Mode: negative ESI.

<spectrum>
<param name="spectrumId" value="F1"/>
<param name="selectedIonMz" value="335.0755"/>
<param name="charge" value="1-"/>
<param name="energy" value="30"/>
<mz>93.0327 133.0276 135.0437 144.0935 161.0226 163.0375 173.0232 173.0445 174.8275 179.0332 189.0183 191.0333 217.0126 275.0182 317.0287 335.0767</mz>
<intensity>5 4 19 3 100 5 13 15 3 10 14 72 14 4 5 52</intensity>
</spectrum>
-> Best ion formula, uncertain: C16H15O8-. tR 27 s.
Annotated peaks: 135.0437: C8H7O2-; 161.0226: C9H5O3-; 173.0445: C7H9O5-; 179.0332: C9H7O4-; 191.0333: C10H7O4-; 275.0182: C13H7O7- loss of C3H8O; 335.0767: precursor

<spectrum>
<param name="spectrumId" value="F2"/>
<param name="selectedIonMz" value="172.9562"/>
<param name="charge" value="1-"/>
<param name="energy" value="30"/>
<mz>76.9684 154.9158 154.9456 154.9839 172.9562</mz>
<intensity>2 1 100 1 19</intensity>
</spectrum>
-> Ion formula C7H3Cl2O-; adduct and structure open. May be an in-source fragment. tR 62 s.

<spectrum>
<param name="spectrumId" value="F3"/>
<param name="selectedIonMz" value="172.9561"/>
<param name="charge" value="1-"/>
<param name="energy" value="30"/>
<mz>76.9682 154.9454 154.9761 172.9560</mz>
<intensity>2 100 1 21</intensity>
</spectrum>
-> Ion formula C7H3Cl2O-; adduct and structure open. May be an in-source fragment. tR 6 s.

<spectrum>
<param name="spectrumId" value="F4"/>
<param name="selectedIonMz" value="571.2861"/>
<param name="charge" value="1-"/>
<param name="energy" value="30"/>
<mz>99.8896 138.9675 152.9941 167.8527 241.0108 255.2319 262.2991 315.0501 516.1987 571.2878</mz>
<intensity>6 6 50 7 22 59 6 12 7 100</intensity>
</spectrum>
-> lysophosphatidylinositol; LPI 16:0; C25H49O12P; [M-H]-. tR 55 s.
Annotated peaks: 152.9941: C3H6O5P-; 241.0108: C6H10O8P-; 255.2319: C16H31O2-; 571.2878: precursor

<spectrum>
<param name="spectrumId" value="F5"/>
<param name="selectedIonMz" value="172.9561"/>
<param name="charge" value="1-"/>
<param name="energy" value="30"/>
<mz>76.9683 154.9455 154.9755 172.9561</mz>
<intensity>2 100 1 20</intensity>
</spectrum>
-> Ion formula C7H3Cl2O-; adduct and structure open. May be an in-source fragment. tR 11 s.

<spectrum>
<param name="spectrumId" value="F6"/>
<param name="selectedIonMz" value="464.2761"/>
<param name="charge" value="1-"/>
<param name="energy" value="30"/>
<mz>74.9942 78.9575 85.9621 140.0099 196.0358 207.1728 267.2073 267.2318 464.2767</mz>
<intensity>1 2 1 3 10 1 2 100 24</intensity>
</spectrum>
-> Fragments are those of a lysophosphatidylethanolamine. Mass fits LPE 17:1, C22H44NO7P, as [M-H]-. The chain is known only by its carbons and double bonds. tR 78 s.
Annotated peaks: 196.0358: C5H11NO5P-; 267.2318: C17H31O2-; 464.2767: precursor

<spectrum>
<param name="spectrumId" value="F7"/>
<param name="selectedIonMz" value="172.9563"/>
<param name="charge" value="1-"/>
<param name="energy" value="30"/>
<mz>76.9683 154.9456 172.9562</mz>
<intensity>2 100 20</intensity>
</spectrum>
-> Ion formula C7H3Cl2O-; adduct and structure open. May be an in-source fragment. tR 81 s.

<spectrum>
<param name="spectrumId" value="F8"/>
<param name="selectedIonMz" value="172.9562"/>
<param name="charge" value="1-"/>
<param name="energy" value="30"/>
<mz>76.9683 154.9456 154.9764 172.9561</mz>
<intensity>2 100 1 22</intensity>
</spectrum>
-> Ion formula C7H3Cl2O-; adduct and structure open. May be an in-source fragment. tR 56 s.

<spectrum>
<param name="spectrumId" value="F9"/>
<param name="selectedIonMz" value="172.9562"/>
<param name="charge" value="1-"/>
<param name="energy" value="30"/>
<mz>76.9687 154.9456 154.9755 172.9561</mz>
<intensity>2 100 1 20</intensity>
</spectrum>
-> Ion formula C7H3Cl2O-; adduct and structure open. May be an in-source fragment. tR 86 s.

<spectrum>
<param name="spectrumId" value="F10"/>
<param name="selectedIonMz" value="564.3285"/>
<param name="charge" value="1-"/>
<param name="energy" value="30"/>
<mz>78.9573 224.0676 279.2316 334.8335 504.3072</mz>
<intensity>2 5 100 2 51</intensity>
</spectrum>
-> Fragments are those of a lysophosphatidylcholine. Mass fits LPC 18:2, C26H50NO7P, as [M+HCOO]-. tR 70 s.
Annotated peaks: 224.0676: C7H15NO5P-; 279.2316: C18H31O2-; 504.3072: C25H47NO7P- loss of C2H4O2

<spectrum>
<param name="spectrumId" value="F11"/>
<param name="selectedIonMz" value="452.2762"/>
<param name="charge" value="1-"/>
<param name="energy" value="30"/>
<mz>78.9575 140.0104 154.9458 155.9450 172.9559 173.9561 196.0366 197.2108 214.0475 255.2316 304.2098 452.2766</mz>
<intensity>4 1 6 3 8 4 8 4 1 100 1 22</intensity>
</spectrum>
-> Level 3: LPE 16:0 | C21H44NO7P | [M-H]-. tR 88 s.
Annotated peaks: 196.0366: C5H11NO5P-; 255.2316: C16H31O2-; 452.2766: precursor

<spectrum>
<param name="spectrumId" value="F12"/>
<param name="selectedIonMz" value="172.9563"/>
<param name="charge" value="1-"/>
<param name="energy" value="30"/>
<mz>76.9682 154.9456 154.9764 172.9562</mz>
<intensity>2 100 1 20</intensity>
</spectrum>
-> Ion formula C7H3Cl2O-; adduct and structure open. May be an in-source fragment. tR 83 s.

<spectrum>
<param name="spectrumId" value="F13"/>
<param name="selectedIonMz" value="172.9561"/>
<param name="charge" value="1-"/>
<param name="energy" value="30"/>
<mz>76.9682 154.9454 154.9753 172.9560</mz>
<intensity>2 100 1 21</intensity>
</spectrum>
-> Ion formula C7H3Cl2O-; adduct and structure open. May be an in-source fragment. tR 3 s.

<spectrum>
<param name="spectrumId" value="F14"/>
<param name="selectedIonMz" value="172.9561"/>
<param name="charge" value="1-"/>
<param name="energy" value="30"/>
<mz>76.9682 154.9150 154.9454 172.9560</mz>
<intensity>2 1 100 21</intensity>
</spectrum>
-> Ion formula C7H3Cl2O-; adduct and structure open. May be an in-source fragment. tR 1 s.

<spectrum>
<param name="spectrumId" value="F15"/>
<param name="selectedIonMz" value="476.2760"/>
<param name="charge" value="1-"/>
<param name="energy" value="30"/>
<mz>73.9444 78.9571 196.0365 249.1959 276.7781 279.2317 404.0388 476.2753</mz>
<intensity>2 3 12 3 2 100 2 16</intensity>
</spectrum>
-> [M-H]- of LPE 18:2, C23H44NO7P (rule-based lipid annotation). Double-bond position and branching are not determined. tR 73 s.
Annotated peaks: 196.0365: C5H11NO5P-; 279.2317: C18H31O2-; 476.2753: precursor

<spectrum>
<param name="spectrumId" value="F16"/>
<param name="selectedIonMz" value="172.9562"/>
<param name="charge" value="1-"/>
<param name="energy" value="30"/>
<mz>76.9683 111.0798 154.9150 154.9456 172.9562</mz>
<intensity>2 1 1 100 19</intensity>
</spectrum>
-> Ion formula C7H3Cl2O-; adduct and structure open. May be an in-source fragment. tR 88 s.

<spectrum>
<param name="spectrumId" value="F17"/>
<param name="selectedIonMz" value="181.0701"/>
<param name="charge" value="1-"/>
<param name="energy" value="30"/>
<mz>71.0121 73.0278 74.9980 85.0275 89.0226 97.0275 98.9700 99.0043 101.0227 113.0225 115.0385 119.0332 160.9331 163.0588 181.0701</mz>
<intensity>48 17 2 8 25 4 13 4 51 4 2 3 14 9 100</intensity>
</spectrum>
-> C6H14O6, [M-H]-: Mannitol or an isomer (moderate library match). OCC(O)C(O)C(O)C(O)CO. Belongs to Organic oxygen compounds > Organooxygen compounds. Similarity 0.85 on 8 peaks. tR 31 s.
Annotated peaks: 101.0227: C4H5O3- loss of C2H8O3; 119.0332: C4H7O4- loss of C2H6O2; 181.0701: precursor

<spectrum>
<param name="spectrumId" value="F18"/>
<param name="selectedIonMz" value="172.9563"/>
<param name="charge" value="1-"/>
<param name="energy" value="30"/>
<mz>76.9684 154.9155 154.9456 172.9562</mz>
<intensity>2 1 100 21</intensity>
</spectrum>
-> Ion formula C7H3Cl2O-; adduct and structure open. May be an in-source fragment. tR 59 s.

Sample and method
Organism or sample type: Homo sapiens
Acquired on: Thermo Q Exactive Plus Orbitrap
Material: jejunum lumen supernatant
Time: time point 4
Method: CSH, negative mode
Sample: factor: Time point 4
Study: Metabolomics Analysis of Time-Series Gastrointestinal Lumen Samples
